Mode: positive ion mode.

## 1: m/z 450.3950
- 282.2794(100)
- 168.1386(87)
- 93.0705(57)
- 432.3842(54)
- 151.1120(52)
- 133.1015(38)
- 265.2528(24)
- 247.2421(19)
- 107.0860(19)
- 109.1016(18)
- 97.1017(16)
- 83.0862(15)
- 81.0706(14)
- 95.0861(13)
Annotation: Main product ions: 282.2794 C18H36NO+, 168.1386 C10H18NO+. Ion C28H52NO3+, likely [M+H]+ of C28H51NO3; structure open. Retention 8.8 min.

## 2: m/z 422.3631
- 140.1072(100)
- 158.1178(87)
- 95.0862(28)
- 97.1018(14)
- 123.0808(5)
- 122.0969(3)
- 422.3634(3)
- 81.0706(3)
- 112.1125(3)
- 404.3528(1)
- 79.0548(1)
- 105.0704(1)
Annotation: Level 3: related to FA 18:1 amide of gamma-aminobutyric acid, with +C4H6 (+54.0470 Da). Likely C26H47NO3, observed as [M+H]+. The scaffold is a hypothesis. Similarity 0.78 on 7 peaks. Retention 9.0 min.

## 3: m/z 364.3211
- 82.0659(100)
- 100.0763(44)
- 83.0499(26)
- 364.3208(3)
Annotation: Fragments: 100.0763 C5H10NO+, 83.0499 C5H7O+, 82.0659 C5H8N+. Ion formula C23H42NO2+; adduct and structure open. Retention 9.0 min.

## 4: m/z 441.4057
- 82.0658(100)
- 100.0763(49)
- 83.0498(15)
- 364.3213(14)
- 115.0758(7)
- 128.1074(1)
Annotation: Best ion formula, uncertain: C26H53N2O3+. Retention 9.0 min.

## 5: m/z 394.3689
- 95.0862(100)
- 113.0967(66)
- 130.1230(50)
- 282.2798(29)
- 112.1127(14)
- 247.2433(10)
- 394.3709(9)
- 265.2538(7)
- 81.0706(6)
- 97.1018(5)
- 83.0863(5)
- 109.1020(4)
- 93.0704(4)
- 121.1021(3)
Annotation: Fragment formulas: 130.1230 C7H16NO+, 113.0967 C7H13O+, 95.0862 C7H11+. Ion formula C25H48NO2+; adduct and structure open. Retention 9.0 min.

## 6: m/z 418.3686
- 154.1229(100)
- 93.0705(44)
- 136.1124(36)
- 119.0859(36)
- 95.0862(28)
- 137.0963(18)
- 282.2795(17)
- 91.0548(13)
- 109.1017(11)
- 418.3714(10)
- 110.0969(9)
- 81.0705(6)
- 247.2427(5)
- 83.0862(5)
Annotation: Best ion formula, uncertain: C27H48NO2+. Retention 9.1 min.

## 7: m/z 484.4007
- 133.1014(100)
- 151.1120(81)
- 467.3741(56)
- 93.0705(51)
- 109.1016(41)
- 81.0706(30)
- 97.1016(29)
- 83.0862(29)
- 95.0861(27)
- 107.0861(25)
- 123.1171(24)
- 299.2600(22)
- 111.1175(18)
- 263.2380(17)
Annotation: Main product ions: 151.1120 C10H15O+, 133.1014 C10H13+. Ion formula C28H54NO5+; adduct and structure open. Class: Fatty Acyls. Retention 9.2 min.

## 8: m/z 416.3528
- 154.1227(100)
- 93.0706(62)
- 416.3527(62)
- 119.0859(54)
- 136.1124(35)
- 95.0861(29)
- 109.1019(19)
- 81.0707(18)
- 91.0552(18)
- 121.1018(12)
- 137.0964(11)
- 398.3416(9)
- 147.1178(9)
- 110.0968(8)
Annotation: Fragment formulas: 154.1227 C9H16NO+, 119.0859 C9H11+, 93.0706 C7H9+. Ion formula C27H46NO2+; adduct and structure open. Retention 9.2 min.

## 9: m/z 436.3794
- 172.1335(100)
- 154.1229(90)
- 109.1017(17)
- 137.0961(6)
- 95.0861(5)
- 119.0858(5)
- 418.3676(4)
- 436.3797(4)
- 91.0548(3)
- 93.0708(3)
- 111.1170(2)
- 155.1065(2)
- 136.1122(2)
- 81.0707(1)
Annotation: Fragments: 172.1335 C9H18NO2+, 154.1229 C9H16NO+, 109.1017 C8H13+, 95.0861 C7H11+, 93.0708 C7H9+, 91.0548 C7H7+. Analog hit: FA 18:1 amide of gamma-aminobutyric acid | [M+H]+ | delta +68.0626 | +C5H8. Likely C27H49NO3, observed as [M+H]+. The scaffold is a hypothesis. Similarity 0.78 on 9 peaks. Retention 9.2 min.

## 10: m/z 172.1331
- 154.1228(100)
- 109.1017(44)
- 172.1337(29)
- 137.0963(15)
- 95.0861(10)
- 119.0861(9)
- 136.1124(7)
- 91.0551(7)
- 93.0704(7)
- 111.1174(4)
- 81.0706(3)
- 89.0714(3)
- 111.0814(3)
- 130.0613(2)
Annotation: [M+H]+ of gabapentin (C9H17NO2); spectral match. NCC1(CC(=O)O)CCCCC1. (Carboxylic acids and derivatives). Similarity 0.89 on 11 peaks. Co-elutes with scan 9, which gives this ion as a fragment: possibly formed in the source. Retention 9.3 min.

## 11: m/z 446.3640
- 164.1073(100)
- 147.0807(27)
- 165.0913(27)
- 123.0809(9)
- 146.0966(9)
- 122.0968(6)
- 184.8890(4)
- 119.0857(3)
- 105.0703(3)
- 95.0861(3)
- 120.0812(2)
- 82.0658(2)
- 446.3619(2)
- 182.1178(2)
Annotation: Main product ions: 165.0913 C10H13O2+, 164.1073 C10H14NO+, 147.0807 C10H11O+. Ion formula C28H48NO3+; adduct and structure open. Retention 9.3 min.

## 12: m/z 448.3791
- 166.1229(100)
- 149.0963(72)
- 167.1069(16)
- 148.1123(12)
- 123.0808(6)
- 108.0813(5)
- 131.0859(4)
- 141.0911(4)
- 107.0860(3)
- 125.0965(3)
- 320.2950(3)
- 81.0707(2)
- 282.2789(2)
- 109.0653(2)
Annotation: Ion formula C28H50NO3+; adduct and structure open. Retention 9.4 min.

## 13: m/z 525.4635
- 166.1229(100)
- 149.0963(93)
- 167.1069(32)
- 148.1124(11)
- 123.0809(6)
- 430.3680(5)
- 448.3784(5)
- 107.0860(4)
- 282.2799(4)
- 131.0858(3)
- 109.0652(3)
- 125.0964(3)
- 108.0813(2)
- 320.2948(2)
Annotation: Fragments: 167.1069 C10H15O2+, 166.1229 C10H16NO+, 149.0963 C10H13O+. Ion formula C31H61N2O4+; adduct and structure open. Retention 9.4 min.

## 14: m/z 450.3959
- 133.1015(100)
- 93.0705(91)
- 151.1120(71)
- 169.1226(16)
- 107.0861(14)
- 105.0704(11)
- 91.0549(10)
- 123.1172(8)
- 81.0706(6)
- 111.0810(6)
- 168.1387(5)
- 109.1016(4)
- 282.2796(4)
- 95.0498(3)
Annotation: Ion formula C28H52NO3+; adduct and structure open. Retention 9.5 min.

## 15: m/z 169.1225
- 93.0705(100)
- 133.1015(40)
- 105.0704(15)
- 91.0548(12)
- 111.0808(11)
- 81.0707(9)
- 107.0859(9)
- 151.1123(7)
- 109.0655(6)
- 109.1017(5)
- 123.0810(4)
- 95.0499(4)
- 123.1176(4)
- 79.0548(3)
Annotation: Assigned ions: 133.1015 C10H13+, 105.0704 C8H9+, 93.0705 C7H9+, 91.0548 C7H7+. Ion formula C10H17O2+; adduct and structure open. Retention 9.5 min.

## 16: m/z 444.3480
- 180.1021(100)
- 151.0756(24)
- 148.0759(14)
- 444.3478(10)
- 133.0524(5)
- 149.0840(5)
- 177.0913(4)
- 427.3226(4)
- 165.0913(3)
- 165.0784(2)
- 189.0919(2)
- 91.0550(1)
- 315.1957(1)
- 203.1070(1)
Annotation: Ion formula C28H46NO3+; adduct and structure open. Retention 9.5 min.

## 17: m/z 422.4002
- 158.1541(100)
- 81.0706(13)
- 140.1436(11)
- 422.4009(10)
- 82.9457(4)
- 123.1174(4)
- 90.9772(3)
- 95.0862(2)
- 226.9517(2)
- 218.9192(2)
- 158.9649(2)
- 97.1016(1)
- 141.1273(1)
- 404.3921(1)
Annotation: Ion formula C27H52NO2+; adduct and structure open. Retention 9.7 min.

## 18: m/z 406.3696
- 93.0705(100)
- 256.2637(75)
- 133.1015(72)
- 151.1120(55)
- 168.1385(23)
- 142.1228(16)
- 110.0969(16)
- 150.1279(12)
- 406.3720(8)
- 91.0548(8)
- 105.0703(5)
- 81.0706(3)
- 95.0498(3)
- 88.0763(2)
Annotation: Fragments: 256.2637 C16H34NO+, 93.0705 C7H9+. Ion formula C26H48NO2+; adduct and structure open. Retention 9.8 min.

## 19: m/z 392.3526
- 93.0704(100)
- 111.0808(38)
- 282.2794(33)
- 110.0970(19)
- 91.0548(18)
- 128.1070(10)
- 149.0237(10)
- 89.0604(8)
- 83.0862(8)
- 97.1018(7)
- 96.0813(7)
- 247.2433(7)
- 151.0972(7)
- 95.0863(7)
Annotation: Fragments: 111.0808 C7H11O+, 93.0704 C7H9+. Ion formula C25H46NO2+; adduct and structure open. Retention 9.9 min.

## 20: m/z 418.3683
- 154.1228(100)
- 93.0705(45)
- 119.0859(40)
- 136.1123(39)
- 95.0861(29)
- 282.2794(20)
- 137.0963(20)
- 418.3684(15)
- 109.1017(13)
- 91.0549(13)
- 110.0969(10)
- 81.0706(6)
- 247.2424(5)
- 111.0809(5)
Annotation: Fragments: 154.1228 C9H16NO+, 119.0859 C9H11+, 93.0705 C7H9+. Best ion formula, uncertain: C27H48NO2+. Retention 10.0 min.

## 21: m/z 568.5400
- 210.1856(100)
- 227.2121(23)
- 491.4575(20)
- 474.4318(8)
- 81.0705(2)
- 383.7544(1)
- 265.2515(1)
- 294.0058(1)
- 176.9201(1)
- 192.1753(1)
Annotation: Not annotated. Retention 10.0 min.

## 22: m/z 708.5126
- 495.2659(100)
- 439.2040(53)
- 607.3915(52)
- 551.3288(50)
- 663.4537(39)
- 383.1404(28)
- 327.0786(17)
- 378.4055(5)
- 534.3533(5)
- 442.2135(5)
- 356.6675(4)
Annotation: Unassigned. Retention 10.1 min.

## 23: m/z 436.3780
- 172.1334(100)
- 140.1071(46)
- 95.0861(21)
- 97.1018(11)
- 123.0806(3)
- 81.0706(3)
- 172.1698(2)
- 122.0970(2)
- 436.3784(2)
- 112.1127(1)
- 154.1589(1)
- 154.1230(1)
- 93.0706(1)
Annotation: Ion C27H50NO3+, likely [M+H]+ of C27H49NO3; structure open. Retention 10.2 min.

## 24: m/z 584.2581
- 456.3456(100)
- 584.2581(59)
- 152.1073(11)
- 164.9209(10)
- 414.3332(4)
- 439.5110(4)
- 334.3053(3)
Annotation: Unassigned. Retention 10.3 min.

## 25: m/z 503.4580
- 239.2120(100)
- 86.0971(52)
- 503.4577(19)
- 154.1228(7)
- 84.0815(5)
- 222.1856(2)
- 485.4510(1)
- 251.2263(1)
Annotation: Formula C32H58N2O2 ([M+H]+), rings plus double bonds: 5. No structure assigned. Retention 10.6 min.

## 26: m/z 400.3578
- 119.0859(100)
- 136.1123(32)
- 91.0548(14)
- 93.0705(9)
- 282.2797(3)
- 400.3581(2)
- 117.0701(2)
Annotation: Peaks explained: 136.1123 C9H14N+, 119.0859 C9H11+, 93.0705 C7H9+, 91.0548 C7H7+. Ion formula C27H46NO+; adduct and structure open. Retention 10.6 min.

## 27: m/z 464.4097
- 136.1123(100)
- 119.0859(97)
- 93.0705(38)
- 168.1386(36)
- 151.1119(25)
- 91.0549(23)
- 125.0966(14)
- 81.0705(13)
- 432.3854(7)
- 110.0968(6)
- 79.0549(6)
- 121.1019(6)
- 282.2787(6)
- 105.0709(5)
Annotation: Fragment formulas: 136.1123 C9H14N+, 119.0859 C9H11+. Ion C29H54NO3+, likely [M+H]+ of C29H53NO3; structure open. Retention 10.6 min.

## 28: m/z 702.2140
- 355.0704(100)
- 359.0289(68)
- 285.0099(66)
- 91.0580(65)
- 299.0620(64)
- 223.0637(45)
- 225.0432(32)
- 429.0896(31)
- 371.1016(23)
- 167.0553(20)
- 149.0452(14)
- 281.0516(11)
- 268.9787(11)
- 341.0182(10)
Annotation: No annotation. Retention 10.7 min.

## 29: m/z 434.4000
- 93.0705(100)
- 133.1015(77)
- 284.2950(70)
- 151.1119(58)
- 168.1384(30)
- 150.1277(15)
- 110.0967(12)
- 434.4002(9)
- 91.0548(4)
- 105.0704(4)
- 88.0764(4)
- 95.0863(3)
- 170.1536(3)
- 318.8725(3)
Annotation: Fragment formulas: 284.2950 C18H38NO+, 151.1119 C10H15O+, 133.1015 C10H13+, 93.0705 C7H9+. Ion C28H52NO2+, likely [M+H]+ of C28H51NO2; structure open. Retention 10.8 min.

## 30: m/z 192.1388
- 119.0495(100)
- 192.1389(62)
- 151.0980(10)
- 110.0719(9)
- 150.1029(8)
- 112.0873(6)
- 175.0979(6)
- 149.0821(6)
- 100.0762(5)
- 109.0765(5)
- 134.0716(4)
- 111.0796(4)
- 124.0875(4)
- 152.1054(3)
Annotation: Ion formula C12H18NO+; adduct and structure open. Class: Benzene and substituted derivatives. Retention 10.8 min.

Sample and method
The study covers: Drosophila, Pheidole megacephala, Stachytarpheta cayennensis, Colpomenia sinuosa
Acquired on: Q Exactive
Run details: extract: methanol (100%); latitude and longitude as deposited: 21.64 N, 158.07 W; material: seawater dissolved organic matter; method: C18 reverse phase, positive mode, Q Exactive
Title: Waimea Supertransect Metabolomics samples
